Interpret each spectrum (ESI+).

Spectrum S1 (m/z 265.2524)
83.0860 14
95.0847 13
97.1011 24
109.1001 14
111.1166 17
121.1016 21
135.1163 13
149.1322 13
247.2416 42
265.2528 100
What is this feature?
Ion formula C18H33O+; adduct and structure open. Likely class: Fatty Acyls. RT 5.4 min.
Assigned peaks: 83.0860 C6H11+ | 95.0847 C7H11+ | 97.1011 C7H13+ | 111.1166 C8H15+ | 121.1016 C9H13+ | 135.1163 C10H15+ | 149.1322 C11H17+ | 247.2416 C18H31+ loss of H2O | 265.2528 precursor

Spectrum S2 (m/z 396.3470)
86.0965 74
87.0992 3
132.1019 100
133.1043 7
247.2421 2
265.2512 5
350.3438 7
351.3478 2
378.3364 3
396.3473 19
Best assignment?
FA 18:1 amide of leucine, C24H45NO3, [M+H]+ (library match). (N-acyl amide). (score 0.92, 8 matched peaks). RT 7.0 min.
Assigned peaks: 86.0965 C5H12N+ | 132.1019 C6H14NO2+ | 247.2421 C18H31+ | 396.3473 precursor

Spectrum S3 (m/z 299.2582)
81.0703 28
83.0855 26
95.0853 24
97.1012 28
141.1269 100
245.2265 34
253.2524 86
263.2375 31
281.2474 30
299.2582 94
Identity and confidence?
Ion formula C18H35O3+; adduct and structure open. Likely class: Fatty Acyls. RT 5.6 min.
Assigned peaks: 81.0703 C6H9+ | 83.0855 C6H11+ | 95.0853 C7H11+ | 97.1012 C7H13+ | 141.1269 C9H17O+ | 245.2265 C18H29+ loss of 3 H2O | 253.2524 C17H33O+ loss of CH2O2 | 263.2375 C18H31O+ loss of 2 H2O | 281.2474 C18H33O2+ loss of H2O | 299.2582 precursor

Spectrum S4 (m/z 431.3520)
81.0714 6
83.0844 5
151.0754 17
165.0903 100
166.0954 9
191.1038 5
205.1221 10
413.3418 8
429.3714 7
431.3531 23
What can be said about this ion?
Ion formula C28H47O3+; adduct and structure open. RT 7.5 min.
Assigned peaks: 151.0754 C9H11O2+ | 165.0903 C10H13O2+ | 205.1221 C13H17O2+ | 413.3418 C28H45O2+ loss of H2O | 431.3531 precursor

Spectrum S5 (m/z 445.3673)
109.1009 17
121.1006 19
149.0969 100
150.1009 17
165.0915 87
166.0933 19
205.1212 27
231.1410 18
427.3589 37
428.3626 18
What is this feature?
Ion formula C29H49O3+; adduct and structure open. Likely class: Prenol lipids. RT 6.9 min.
Assigned peaks: 109.1009 C8H13+ | 121.1006 C9H13+ | 149.0969 C10H13O+ | 165.0915 C10H13O2+ | 427.3589 C29H47O2+ loss of H2O

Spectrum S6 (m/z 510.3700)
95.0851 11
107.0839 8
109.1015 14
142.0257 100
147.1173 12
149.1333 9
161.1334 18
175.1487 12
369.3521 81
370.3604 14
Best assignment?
[M+H]+ of C29H52NO4P; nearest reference C12(C)CCC3C(CC=C4CC(OP(=O)(O)OCCN)CCC43C)C1CCC2C(C)CCCC(C)C, or a close isomer. RT 6.2 min.
Assigned peaks: 95.0851 C7H11+ | 109.1015 C8H13+ | 142.0257 C2H9NO4P+ | 147.1173 C11H15+ | 149.1333 C11H17+ | 161.1334 C12H17+ | 175.1487 C13H19+ | 369.3521 C27H45+

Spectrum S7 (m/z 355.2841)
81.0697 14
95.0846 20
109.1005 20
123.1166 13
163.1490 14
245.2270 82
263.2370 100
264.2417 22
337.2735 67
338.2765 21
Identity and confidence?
C21H38O4, seen as [M+H]+: MG 18:2. (monoacylglycerol). RT 5.8 min.
Assigned peaks: 81.0697 C6H9+ | 95.0846 C7H11+ | 109.1005 C8H13+ | 123.1166 C9H15+ | 163.1490 C12H19+ | 245.2270 C18H29+ | 263.2370 C18H31O+ loss of C3H8O3 | 337.2735 C21H37O3+ loss of H2O

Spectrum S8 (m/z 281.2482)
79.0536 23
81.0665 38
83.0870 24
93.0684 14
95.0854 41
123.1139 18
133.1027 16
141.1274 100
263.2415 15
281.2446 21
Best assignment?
Ion formula C18H33O2+; adduct and structure open. RT 5.7 min.
Assigned peaks: 79.0536 C6H7+ | 95.0854 C7H11+ | 141.1274 C9H17O+ | 281.2446 precursor

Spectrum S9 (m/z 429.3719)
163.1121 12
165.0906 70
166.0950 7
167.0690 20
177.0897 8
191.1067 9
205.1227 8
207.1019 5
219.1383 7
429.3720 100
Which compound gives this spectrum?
Ion formula C29H49O2+; adduct and structure open. Likely class: Prenol lipids. RT 8.8 min.
Candidates, with the chance of each: Cc1c(C)c2c(c(C)c1O)C=CC(C)(CCCC(C)CCCC(C)CCCC(C)C)O2 as [M+H]+ 12% | Tocopherylquinone, CC1=C(C)C(=O)C(CCC(C)(O)CCCC(C)CCCC(C)CCCC(C)C)=C(C)C1=O as [M+H-H2O]+ 9% | Cc1c(C)c2c(c(C)c1O)CCC(C)(CCCC(C)CCCC(C)CCCC(C)(C)O)O2 as [M+H-H2O]+ 4% | 13-hydroxy-alpha-tocopherol, Cc1c(C)c2c(c(C)c1O)CCC(C)(CCCC(C)CCCC(C)CCCC(C)CO)O2 as [M+H-H2O]+ 3% | something else 72%
Assigned peaks: 163.1121 C11H15O+ | 165.0906 C10H13O2+ | 191.1067 C12H15O2+ | 205.1227 C13H17O2+ | 219.1383 C14H19O2+ | 429.3720 precursor

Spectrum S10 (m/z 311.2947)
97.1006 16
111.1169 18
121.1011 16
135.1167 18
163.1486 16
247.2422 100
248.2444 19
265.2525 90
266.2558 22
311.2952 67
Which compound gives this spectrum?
Likely formula C20H38O2 ([M+H]+, ion C20H39O2+). Likely class: Fatty Acyls. RT 6.8 min.
Assigned peaks: 97.1006 C7H13+ | 111.1169 C8H15+ | 121.1011 C9H13+ | 135.1167 C10H15+ | 163.1486 C12H19+ | 247.2422 C18H31+ loss of C2H8O2 | 265.2525 C18H33O+ loss of C2H6O | 311.2952 precursor

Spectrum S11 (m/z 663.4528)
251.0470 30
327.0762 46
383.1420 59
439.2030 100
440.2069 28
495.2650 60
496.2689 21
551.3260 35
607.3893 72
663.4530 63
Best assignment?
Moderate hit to Tris(2,4-di-tert-butylphenyl)phosphate, CC(C)(C)c1ccc(OP(=O)(Oc2ccc(C(C)(C)C)cc2C(C)(C)C)Oc2ccc(C(C)(C)C)cc2C(C)(C)C)c(C(C)(C)C)c1; C42H63O4P as [M+H]+. The formula is firmer than the structure. Belongs to Organic phosphoric acids and derivatives. RT 9.9 min.
Assigned peaks: 383.1420 C22H24O4P+ | 439.2030 C26H32O4P+ | 495.2650 C30H40O4P+ | 551.3260 C34H48O4P+ | 607.3893 C38H56O4P+ loss of C4H8 | 663.4530 precursor

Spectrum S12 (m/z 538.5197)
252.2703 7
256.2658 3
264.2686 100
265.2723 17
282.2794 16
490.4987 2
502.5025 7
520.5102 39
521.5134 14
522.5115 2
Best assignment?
Fragments are those of a ceramide. Mass fits Cer 18:1;O2/16:0, C34H67NO3, as [M+H]+. RT 9.6 min.
Assigned peaks: 264.2686 C18H34N+ | 282.2794 C18H36NO+ | 520.5102 C34H66NO2+ loss of H2O

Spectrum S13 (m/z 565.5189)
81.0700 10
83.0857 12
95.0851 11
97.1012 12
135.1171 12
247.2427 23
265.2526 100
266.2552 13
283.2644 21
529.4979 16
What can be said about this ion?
Ion formula C36H69O4+; adduct and structure open. Likely class: Fatty Acyls. RT 7.0 min.
Assigned peaks: 81.0700 C6H9+ | 83.0857 C6H11+ | 95.0851 C7H11+ | 97.1012 C7H13+ | 135.1171 C10H15+ | 247.2427 C18H31+ | 265.2526 C18H33O+ | 283.2644 C18H35O2+ | 529.4979 C36H65O2+ loss of 2 H2O

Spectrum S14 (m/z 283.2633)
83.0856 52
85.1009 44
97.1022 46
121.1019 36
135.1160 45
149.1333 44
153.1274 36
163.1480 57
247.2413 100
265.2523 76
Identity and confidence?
Ion formula C18H35O2+; adduct and structure open. May be an in-source fragment. RT 6.9 min.
Assigned peaks: 83.0856 C6H11+ | 85.1009 C6H13+ | 97.1022 C7H13+ | 121.1019 C9H13+ | 135.1160 C10H15+ | 149.1333 C11H17+ | 153.1274 C10H17O+ | 247.2413 C18H31+ loss of 2 H2O | 265.2523 C18H33O+ loss of H2O

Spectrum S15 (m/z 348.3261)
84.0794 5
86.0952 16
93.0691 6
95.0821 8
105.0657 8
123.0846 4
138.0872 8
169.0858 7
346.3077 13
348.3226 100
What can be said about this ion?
No annotation. RT 7.7 min.

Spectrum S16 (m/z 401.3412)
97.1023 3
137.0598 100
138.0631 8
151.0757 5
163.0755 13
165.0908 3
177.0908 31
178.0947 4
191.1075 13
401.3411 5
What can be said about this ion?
Ion formula C27H45O2+; adduct and structure open. Likely class: Prenol lipids. RT 6.8 min.
Candidates for C27H44O2 [M+H]+, with the chance of each: CC(=CCCC1(C)CCc2cc(O)cc(C)c2O1)CCCC(C)CCCC(C)C 30% | something else 70%
Assigned peaks: 137.0598 C8H9O2+ | 151.0757 C9H11O2+ | 163.0755 C10H11O2+ | 177.0908 C11H13O2+ | 191.1075 C12H15O2+ | 401.3411 precursor

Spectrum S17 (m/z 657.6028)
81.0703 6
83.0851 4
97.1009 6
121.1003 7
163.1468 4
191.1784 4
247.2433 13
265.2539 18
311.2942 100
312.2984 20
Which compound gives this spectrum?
Ion formula C40H81O6+; adduct and structure open. Likely class: Fatty Acyls. RT 6.9 min.
Assigned peaks: 81.0703 C6H9+ | 83.0851 C6H11+ | 97.1009 C7H13+ | 121.1003 C9H13+ | 311.2942 C20H39O2+

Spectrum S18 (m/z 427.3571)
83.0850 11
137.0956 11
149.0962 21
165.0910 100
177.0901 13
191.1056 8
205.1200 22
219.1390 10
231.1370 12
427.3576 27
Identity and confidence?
Ion formula C29H47O2+; adduct and structure open. Likely class: Prenol lipids. RT 6.6 min.
Candidates for C29H46O2 [M+H]+, with the chance of each: CC(C)=CCCC(C)=CCCC(C)CCCC1(C)CCc2c(C)c(O)c(C)c(C)c2O1 28% | something else 72%
Assigned peaks: 83.0850 C6H11+ | 137.0956 C9H13O+ | 149.0962 C10H13O+ | 165.0910 C10H13O2+ | 177.0901 C11H13O2+ | 219.1390 C14H19O2+ | 231.1370 C15H19O2+ | 427.3576 precursor

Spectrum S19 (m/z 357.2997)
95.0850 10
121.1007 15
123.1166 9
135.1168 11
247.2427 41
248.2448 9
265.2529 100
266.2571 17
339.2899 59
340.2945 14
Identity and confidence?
C21H40O4, [M+H]+: MG 18:1 or an isomer (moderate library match). Class: monoacylglycerol. RT 6.4 min.
Assigned peaks: 95.0850 C7H11+ | 121.1007 C9H13+ | 123.1166 C9H15+ | 135.1168 C10H15+ | 247.2427 C18H31+ | 265.2529 C18H33O+ loss of C3H8O3 | 339.2899 C21H39O3+ loss of H2O

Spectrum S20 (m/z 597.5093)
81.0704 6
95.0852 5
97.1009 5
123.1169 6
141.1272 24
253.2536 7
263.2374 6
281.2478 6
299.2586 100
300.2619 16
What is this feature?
Ion formula C36H69O6+; adduct and structure open. Likely class: Fatty Acyls. RT 5.6 min.
Assigned peaks: 81.0704 C6H9+ | 95.0852 C7H11+ | 97.1009 C7H13+ | 123.1169 C9H15+ | 141.1272 C9H17O+ | 253.2536 C17H33O+ | 263.2374 C18H31O+ | 281.2478 C18H33O2+ | 299.2586 C18H35O3+

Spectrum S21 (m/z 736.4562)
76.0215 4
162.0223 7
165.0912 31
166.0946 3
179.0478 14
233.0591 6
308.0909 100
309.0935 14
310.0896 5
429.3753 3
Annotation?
Ion formula C39H66N3O8S+; adduct and structure open. RT 6.7 min.
Assigned peaks: 76.0215 C2H6NS+ | 162.0223 C5H8NO3S+ | 165.0912 C10H13O2+ | 310.0896 C18H16NO2S+

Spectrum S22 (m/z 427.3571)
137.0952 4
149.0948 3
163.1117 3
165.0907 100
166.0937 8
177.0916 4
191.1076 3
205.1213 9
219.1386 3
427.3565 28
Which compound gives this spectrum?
Ion formula C29H47O2+; adduct and structure open. Likely class: Prenol lipids. RT 8.9 min.
Candidates for C29H46O2 [M+H]+, with the chance of each: CC(C)=CCCC(C)=CCCC(C)CCCC1(C)CCc2c(C)c(O)c(C)c(C)c2O1 31% | something else 69%
Assigned peaks: 137.0952 C9H13O+ | 165.0907 C10H13O2+ | 177.0916 C11H13O2+ | 427.3565 precursor

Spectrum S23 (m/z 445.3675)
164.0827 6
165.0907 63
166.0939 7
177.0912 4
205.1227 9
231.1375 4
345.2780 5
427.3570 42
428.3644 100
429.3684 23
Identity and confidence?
Ion formula C29H49O3+; adduct and structure open. Likely class: Prenol lipids. RT 7.4 min.
Assigned peaks: 165.0907 C10H13O2+ | 177.0912 C11H13O2+ | 205.1227 C13H17O2+ | 231.1375 C15H19O2+ | 345.2780 C23H37O2+ | 427.3570 C29H47O2+ loss of H2O | 428.3644 C29H48O2+•

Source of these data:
Source: Homo sapiens
Instrument: maXis
Study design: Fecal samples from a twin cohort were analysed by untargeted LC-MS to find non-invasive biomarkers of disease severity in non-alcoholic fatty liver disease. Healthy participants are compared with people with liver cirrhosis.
Material: feces
Method: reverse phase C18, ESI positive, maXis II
Clinical group: healthy
Extract: methanol-water (1:1)
Dataset: twin study
Keywords: fecal, NAFLD, twins
Accession: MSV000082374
